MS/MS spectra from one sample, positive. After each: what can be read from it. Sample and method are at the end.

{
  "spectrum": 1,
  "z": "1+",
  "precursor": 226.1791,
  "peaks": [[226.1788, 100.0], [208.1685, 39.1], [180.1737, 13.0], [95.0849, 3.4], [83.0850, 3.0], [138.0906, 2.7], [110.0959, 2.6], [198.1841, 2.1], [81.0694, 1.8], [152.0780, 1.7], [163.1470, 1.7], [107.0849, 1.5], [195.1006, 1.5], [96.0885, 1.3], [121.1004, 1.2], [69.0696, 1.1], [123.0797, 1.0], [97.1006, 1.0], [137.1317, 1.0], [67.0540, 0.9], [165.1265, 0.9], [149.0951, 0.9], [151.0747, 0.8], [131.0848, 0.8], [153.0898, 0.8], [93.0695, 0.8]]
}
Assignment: Ion formula C13H24NO2+; adduct and structure open. Eluted at 7.1 min.
Peak assignments: 226.1788 = precursor; 208.1685 = C13H22NO+ loss of H2O; 198.1841 = C12H24NO+ loss of CO; 180.1737 = C12H22N+ loss of CH2O2; 163.1470 = C12H19+ loss of CH5NO2; 138.0906 = C8H12NO+ loss of C5H12O; 110.0959 = C7H12N+; 95.0849 = C7H11+; 83.0850 = C6H11+; 81.0694 = C6H9+

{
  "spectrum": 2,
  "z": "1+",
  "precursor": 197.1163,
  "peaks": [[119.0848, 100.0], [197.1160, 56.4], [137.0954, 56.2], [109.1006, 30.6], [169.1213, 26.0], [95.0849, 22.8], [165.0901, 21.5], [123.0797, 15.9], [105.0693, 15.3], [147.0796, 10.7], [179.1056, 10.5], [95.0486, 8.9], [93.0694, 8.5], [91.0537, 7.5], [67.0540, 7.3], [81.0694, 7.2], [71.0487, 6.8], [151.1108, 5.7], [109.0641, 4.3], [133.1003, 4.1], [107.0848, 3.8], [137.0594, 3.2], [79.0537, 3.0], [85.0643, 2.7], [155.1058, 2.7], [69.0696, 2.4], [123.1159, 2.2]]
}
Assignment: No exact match. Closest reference: Methyl jasmonate, CCC=CCC1C(=O)CCC1CC(=O)OC ([M+H]+ 225.1485), shifted by -28.0313 (-C2H4). Ion C11H17O3+, neutral C11H16O3. The scaffold is a hypothesis. Eluted at 7.1 min.
Peak assignments: 197.1160 = precursor; 179.1056 = C11H15O2+ loss of H2O; 165.0901 = C10H13O2+ loss of CH4O; 151.1108 = C10H15O+ loss of CH2O2; 147.0796 = C10H11O+ loss of CH6O2; 137.0954 = C9H13O+ loss of C2H4O2; 137.0594 = C8H9O2+ loss of C3H8O; 133.1003 = C10H13+ loss of CH2O2 + H2O; 123.1159 = C9H15+ loss of C2H2O3; 123.0797 = C8H11O+ loss of C3H6O2; 119.0848 = C9H11+ loss of C2H6O3; 109.1006 = C8H13+ loss of C3H4O3; 109.0641 = C7H9O+ loss of C4H8O2; 107.0848 = C8H11+ loss of C3H6O3; 105.0693 = C8H9+ loss of C3H8O3; 95.0849 = C7H11+; 95.0486 = C6H7O+; 93.0694 = C7H9+; 91.0537 = C7H7+; 85.0643 = C5H9O+; 81.0694 = C6H9+; 79.0537 = C6H7+; 69.0696 = C5H9+; 67.0540 = C5H7+

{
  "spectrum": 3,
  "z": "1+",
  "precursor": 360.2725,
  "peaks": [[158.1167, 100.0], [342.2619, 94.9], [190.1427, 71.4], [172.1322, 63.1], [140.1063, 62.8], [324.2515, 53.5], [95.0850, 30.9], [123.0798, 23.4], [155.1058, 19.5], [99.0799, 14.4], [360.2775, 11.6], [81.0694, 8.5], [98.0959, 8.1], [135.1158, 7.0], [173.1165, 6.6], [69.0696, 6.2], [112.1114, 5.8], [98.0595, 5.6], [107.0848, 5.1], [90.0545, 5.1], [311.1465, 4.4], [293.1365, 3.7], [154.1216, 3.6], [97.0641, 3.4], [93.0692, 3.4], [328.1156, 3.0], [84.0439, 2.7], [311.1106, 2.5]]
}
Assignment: C19H38NO5+; most likely C19H37NO5 as [M+H]+. No structure assigned. Eluted at 7.1 min.
Peak assignments: 342.2619 = C19H36NO4+ loss of H2O; 324.2515 = C19H34NO3+ loss of 2 H2O; 190.1427 = C9H20NO3+; 173.1165 = C9H17O3+; 172.1322 = C9H18NO2+; 158.1167 = C8H16NO2+; 155.1058 = C9H15O2+; 140.1063 = C8H14NO+; 135.1158 = C10H15+; 123.0798 = C8H11O+; 112.1114 = C7H14N+; 107.0848 = C8H11+; 99.0799 = C6H11O+; 98.0959 = C6H12N+; 98.0595 = C5H8NO+; 95.0850 = C7H11+; 90.0545 = C3H8NO2+; 81.0694 = C6H9+; 69.0696 = C5H9+

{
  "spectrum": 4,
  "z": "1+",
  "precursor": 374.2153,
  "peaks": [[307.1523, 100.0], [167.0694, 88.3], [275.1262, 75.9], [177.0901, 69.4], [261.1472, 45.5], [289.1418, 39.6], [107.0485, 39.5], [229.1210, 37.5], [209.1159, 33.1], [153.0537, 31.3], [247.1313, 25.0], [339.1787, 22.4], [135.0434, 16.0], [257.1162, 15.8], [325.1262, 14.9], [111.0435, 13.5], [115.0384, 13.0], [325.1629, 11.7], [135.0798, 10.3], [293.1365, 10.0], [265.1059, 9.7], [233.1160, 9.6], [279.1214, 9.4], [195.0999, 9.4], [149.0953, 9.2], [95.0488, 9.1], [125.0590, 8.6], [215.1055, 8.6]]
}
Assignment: C18H32NO7+; most likely C18H28O7 as [M+NH4]+. No structure assigned. Eluted at 7.1 min.
Peak assignments: 339.1787 = C18H27O6+ loss of H2O + NH3; 325.1629 = C17H25O6+ loss of CH7NO; 307.1523 = C17H23O5+ loss of CH9NO2; 293.1365 = C16H21O5+ loss of C2H11NO2; 289.1418 = C17H21O4+ loss of CH11NO3; 279.1214 = C15H19O5+ loss of C3H13NO2; 275.1262 = C16H19O4+ loss of C2H13NO3; 261.1472 = C16H21O3+; 257.1162 = C16H17O3+; 247.1313 = C15H19O3+; 229.1210 = C15H17O2+; 209.1159 = C12H17O3+; 195.0999 = C11H15O3+; 177.0901 = C11H13O2+; 167.0694 = C9H11O3+; 153.0537 = C8H9O3+; 149.0953 = C10H13O+; 135.0798 = C9H11O+; 135.0434 = C8H7O2+; 125.0590 = C7H9O2+; 115.0384 = C5H7O3+; 111.0435 = C6H7O2+; 107.0485 = C7H7O+; 95.0488 = C6H7O+

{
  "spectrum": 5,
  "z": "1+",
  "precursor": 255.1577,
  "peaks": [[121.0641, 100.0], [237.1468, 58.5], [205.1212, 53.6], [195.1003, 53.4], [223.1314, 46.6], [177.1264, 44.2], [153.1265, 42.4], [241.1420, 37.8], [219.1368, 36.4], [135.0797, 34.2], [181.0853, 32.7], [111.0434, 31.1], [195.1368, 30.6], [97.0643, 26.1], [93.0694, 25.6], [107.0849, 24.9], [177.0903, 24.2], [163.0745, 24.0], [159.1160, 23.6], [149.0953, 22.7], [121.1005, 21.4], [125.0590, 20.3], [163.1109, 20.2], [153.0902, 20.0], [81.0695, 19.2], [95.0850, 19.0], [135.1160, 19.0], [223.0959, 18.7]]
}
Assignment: Ion formula C14H23O4+; adduct and structure open. Eluted at 7.0 min.
Peak assignments: 241.1420 = C13H21O4+ loss of CH2; 237.1468 = C14H21O3+ loss of H2O; 223.1314 = C13H19O3+ loss of CH4O; 219.1368 = C14H19O2+ loss of 2 H2O; 205.1212 = C13H17O2+ loss of CH6O2; 195.1368 = C12H19O2+ loss of C2H4O2; 195.1003 = C11H15O3+ loss of C3H8O; 181.0853 = C10H13O3+ loss of C4H10O; 177.1264 = C12H17O+ loss of C2H6O3; 177.0903 = C11H13O2+ loss of C3H10O2; 163.1109 = C11H15O+ loss of C3H8O3; 159.1160 = C12H15+ loss of C2H8O4; 153.1265 = C10H17O+; 153.0902 = C9H13O2+; 149.0953 = C10H13O+; 135.1160 = C10H15+; 135.0797 = C9H11O+; 125.0590 = C7H9O2+; 121.1005 = C9H13+; 121.0641 = C8H9O+; 111.0434 = C6H7O2+; 107.0849 = C8H11+; 97.0643 = C6H9O+; 95.0850 = C7H11+; 93.0694 = C7H9+; 81.0695 = C6H9+

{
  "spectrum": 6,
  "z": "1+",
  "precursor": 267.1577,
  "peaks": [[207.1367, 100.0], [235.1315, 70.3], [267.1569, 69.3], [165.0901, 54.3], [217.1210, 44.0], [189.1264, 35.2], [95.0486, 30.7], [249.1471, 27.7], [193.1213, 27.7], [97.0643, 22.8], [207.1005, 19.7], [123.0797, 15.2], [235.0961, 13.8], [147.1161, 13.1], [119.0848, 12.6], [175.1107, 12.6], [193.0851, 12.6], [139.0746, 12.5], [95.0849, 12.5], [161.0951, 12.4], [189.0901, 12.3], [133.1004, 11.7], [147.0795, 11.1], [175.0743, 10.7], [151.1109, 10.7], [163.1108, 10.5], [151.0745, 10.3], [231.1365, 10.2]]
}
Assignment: Ion formula C15H23O4+; adduct and structure open. Eluted at 7.2 min.
Peak assignments: 267.1569 = precursor; 249.1471 = C15H21O3+ loss of H2O; 235.1315 = C14H19O3+ loss of CH4O; 231.1365 = C15H19O2+ loss of 2 H2O; 217.1210 = C14H17O2+ loss of CH6O2; 207.1367 = C13H19O2+ loss of C2H4O2; 207.1005 = C12H15O3+ loss of C3H8O; 193.1213 = C12H17O2+ loss of C3H6O2; 193.0851 = C11H13O3+ loss of C4H10O; 189.1264 = C13H17O+ loss of C2H6O3; 189.0901 = C12H13O2+ loss of C3H10O2; 175.1107 = C12H15O+ loss of C3H8O3; 165.0901 = C10H13O2+; 163.1108 = C11H15O+; 161.0951 = C11H13O+; 151.1109 = C10H15O+; 151.0745 = C9H11O2+; 147.1161 = C11H15+; 147.0795 = C10H11O+; 139.0746 = C8H11O2+; 133.1004 = C10H13+; 123.0797 = C8H11O+; 119.0848 = C9H11+; 97.0643 = C6H9O+; 95.0849 = C7H11+; 95.0486 = C6H7O+

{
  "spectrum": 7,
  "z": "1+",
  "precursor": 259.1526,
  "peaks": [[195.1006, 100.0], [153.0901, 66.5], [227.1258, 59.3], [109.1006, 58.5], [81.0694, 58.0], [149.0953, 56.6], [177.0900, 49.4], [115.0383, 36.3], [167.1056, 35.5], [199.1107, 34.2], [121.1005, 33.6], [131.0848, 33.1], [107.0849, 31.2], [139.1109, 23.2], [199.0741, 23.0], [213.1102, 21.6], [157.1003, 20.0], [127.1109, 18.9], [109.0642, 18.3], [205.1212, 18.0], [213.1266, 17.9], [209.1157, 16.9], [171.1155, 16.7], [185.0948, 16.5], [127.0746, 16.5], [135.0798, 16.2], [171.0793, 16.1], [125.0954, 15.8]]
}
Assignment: C13H23O5+; most likely C13H22O5 as [M+H]+. No structure assigned. Eluted at 7.2 min.
Peak assignments: 227.1258 = C12H19O4+ loss of CH4O; 213.1102 = C11H17O4+ loss of C2H6O; 209.1157 = C12H17O3+ loss of CH6O2; 205.1212 = C13H17O2+ loss of 3 H2O; 195.1006 = C11H15O3+ loss of C2H8O2; 177.0900 = C11H13O2+ loss of C2H10O3; 171.0793 = C12H11O+ loss of CH12O4; 167.1056 = C10H15O2+ loss of C3H8O3; 157.1003 = C12H13+; 153.0901 = C9H13O2+; 149.0953 = C10H13O+; 139.1109 = C9H15O+; 135.0798 = C9H11O+; 131.0848 = C10H11+; 127.1109 = C8H15O+; 127.0746 = C7H11O2+; 125.0954 = C8H13O+; 121.1005 = C9H13+; 115.0383 = C5H7O3+; 109.1006 = C8H13+; 109.0642 = C7H9O+; 107.0849 = C8H11+; 81.0694 = C6H9+

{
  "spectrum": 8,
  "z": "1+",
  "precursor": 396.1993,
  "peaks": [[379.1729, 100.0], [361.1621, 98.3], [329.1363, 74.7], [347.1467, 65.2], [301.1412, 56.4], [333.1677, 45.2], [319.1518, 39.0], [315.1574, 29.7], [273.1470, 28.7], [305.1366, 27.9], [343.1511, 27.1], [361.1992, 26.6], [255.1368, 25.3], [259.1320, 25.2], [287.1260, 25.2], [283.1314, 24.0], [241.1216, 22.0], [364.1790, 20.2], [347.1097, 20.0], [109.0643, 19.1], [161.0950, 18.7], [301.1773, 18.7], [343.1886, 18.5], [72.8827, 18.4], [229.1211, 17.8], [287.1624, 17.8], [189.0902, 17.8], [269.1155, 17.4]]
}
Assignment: Ion formula C20H30NO7+; adduct and structure open. Eluted at 7.0 min.
Peak assignments: 379.1729 = C20H27O7+ loss of NH3; 361.1621 = C20H25O6+ loss of H2O + NH3; 347.1467 = C19H23O6+ loss of CH7NO; 343.1511 = C20H23O5+ loss of 2 H2O + NH3; 333.1677 = C19H25O5+ loss of CH5NO2; 329.1363 = C19H21O5+ loss of CH9NO2; 319.1518 = C18H23O5+ loss of C2H7NO2; 315.1574 = C19H23O4+ loss of CH7NO3; 305.1366 = C17H21O5+ loss of C3H9NO2; 301.1773 = C19H25O3+ loss of CH5NO4; 301.1412 = C18H21O4+ loss of C2H9NO3; 287.1624 = C18H23O3+; 287.1260 = C17H19O4+; 283.1314 = C18H19O3+; 273.1470 = C17H21O3+; 269.1155 = C17H17O3+; 259.1320 = C16H19O3+; 255.1368 = C17H19O2+; 229.1211 = C15H17O2+; 189.0902 = C12H13O2+; 161.0950 = C11H13O+; 109.0643 = C7H9O+

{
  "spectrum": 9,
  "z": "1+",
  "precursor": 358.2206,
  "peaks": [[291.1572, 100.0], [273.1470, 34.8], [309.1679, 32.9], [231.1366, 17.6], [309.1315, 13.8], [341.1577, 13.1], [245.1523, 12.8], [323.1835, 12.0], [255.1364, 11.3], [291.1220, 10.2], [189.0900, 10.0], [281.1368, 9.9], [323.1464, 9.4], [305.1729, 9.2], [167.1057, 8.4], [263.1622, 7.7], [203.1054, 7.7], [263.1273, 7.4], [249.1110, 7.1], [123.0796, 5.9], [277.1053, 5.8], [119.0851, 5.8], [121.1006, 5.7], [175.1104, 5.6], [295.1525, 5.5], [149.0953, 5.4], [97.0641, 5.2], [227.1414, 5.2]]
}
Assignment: C18H32NO6+; most likely C18H28O6 as [M+NH4]+. No structure assigned. Eluted at 7.1 min.
Peak assignments: 323.1835 = C18H27O5+ loss of H2O + NH3; 309.1679 = C17H25O5+ loss of CH7NO; 305.1729 = C18H25O4+ loss of 2 H2O + NH3; 295.1525 = C16H23O5+ loss of C2H9NO; 291.1572 = C17H23O4+ loss of CH9NO2; 281.1368 = C15H21O5+ loss of C3H11NO; 273.1470 = C17H21O3+ loss of CH11NO3; 263.1622 = C16H23O3+ loss of C2H9NO3; 263.1273 = C15H19O4+ loss of C3H13NO2; 255.1364 = C17H19O2+; 245.1523 = C16H21O2+; 231.1366 = C15H19O2+; 227.1414 = C16H19O+; 189.0900 = C12H13O2+; 175.1104 = C12H15O+; 167.1057 = C10H15O2+; 149.0953 = C10H13O+; 123.0796 = C8H11O+; 121.1006 = C9H13+; 119.0851 = C9H11+; 97.0641 = C6H9O+

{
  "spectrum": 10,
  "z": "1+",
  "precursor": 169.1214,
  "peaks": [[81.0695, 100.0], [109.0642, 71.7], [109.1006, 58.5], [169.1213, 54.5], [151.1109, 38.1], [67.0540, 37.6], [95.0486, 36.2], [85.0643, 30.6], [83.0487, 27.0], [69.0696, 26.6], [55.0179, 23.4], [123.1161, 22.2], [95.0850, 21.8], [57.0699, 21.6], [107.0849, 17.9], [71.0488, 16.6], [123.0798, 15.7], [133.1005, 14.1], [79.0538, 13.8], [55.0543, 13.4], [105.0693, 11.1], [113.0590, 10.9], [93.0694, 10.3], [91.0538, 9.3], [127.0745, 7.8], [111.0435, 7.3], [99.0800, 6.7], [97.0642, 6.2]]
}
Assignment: Ion formula C10H17O2+; adduct and structure open. Eluted at 7.1 min.
Peak assignments: 169.1213 = precursor; 151.1109 = C10H15O+ loss of H2O; 133.1005 = C10H13+ loss of 2 H2O; 127.0745 = C7H11O2+ loss of C3H6; 123.1161 = C9H15+ loss of CH2O2; 123.0798 = C8H11O+ loss of C2H6O; 113.0590 = C6H9O2+ loss of C4H8; 111.0435 = C6H7O2+ loss of C4H10; 109.1006 = C8H13+ loss of C2H4O2; 109.0642 = C7H9O+ loss of C3H8O; 107.0849 = C8H11+ loss of C2H6O2; 105.0693 = C8H9+ loss of C2H8O2; 99.0800 = C6H11O+ loss of C4H6O; 97.0642 = C6H9O+ loss of C4H8O; 95.0850 = C7H11+ loss of C3H6O2; 95.0486 = C6H7O+ loss of C4H10O; 93.0694 = C7H9+ loss of C3H8O2; 91.0538 = C7H7+ loss of C3H10O2; 85.0643 = C5H9O+ loss of C5H8O; 83.0487 = C5H7O+ loss of C5H10O; 81.0695 = C6H9+ loss of C4H8O2; 79.0538 = C6H7+ loss of C4H10O2; 71.0488 = C4H7O+ loss of C6H10O; 69.0696 = C5H9+; 67.0540 = C5H7+; 57.0699 = C4H9+; 55.0543 = C4H7+; 55.0179 = C3H3O+

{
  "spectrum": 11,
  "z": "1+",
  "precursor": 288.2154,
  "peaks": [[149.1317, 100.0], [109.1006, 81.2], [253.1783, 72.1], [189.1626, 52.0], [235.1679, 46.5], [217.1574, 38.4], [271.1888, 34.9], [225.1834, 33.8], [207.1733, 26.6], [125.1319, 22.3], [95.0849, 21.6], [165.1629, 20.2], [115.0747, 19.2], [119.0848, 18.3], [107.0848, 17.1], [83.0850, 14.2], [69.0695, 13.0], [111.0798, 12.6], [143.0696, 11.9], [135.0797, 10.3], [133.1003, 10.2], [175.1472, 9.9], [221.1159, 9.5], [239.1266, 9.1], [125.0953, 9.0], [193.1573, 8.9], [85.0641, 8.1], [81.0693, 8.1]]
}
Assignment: C15H30NO4+; most likely C15H26O4 as [M+NH4]+. No structure assigned. Eluted at 7.1 min.
Peak assignments: 271.1888 = C15H27O4+ loss of NH3; 253.1783 = C15H25O3+ loss of H2O + NH3; 235.1679 = C15H23O2+ loss of 2 H2O + NH3; 225.1834 = C14H25O2+ loss of CH5NO2; 217.1574 = C15H21O+ loss of H9NO3; 207.1733 = C14H23O+ loss of CH7NO3; 193.1573 = C13H21O+ loss of C2H9NO3; 189.1626 = C14H21+ loss of CH9NO4; 175.1472 = C13H19+; 165.1629 = C12H21+; 149.1317 = C11H17+; 143.0696 = C7H11O3+; 135.0797 = C9H11O+; 133.1003 = C10H13+; 125.1319 = C9H17+; 125.0953 = C8H13O+; 119.0848 = C9H11+; 115.0747 = C6H11O2+; 111.0798 = C7H11O+; 109.1006 = C8H13+; 107.0848 = C8H11+; 95.0849 = C7H11+; 85.0641 = C5H9O+; 83.0850 = C6H11+; 81.0693 = C6H9+; 69.0695 = C5H9+

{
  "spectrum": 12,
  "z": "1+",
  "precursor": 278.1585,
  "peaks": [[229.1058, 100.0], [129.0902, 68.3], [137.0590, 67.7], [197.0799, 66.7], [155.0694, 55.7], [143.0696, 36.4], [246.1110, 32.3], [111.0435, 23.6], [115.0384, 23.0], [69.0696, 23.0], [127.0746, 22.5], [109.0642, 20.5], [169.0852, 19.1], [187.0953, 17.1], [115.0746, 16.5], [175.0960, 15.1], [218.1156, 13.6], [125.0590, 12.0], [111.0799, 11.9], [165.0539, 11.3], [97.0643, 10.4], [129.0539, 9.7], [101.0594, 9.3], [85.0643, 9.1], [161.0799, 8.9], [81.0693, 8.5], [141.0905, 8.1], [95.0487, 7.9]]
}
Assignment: C12H24NO6+; most likely C12H20O6 as [M+NH4]+. No structure assigned. Eluted at 7.1 min.
Peak assignments: 229.1058 = C11H17O5+ loss of CH7NO; 197.0799 = C10H13O4+ loss of C2H11NO2; 187.0953 = C9H15O4+ loss of C3H9NO2; 175.0960 = C8H15O4+; 169.0852 = C9H13O3+; 165.0539 = C9H9O3+; 161.0799 = C7H13O4+; 143.0696 = C7H11O3+; 141.0905 = C8H13O2+; 137.0590 = C8H9O2+; 129.0902 = C7H13O2+; 129.0539 = C6H9O3+; 127.0746 = C7H11O2+; 125.0590 = C7H9O2+; 115.0746 = C6H11O2+; 115.0384 = C5H7O3+; 111.0799 = C7H11O+; 111.0435 = C6H7O2+; 109.0642 = C7H9O+; 101.0594 = C5H9O2+; 97.0643 = C6H9O+; 95.0487 = C6H7O+; 85.0643 = C5H9O+; 81.0693 = C6H9+; 69.0696 = C5H9+

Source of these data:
Listed for the study as a whole: environmental samples, Synechococcus
Mass spectrometer: Q Exactive Plus
Preparation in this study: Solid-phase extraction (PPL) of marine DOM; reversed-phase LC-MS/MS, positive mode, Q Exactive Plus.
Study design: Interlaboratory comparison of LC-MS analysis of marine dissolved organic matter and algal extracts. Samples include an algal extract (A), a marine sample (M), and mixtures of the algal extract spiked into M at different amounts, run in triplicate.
Run details: material: marine dissolved organic matter; method: positive mode MS2, Q Exactive Plus
Project: DOM Inter-Laboratory-LCMS-2021-Lab030
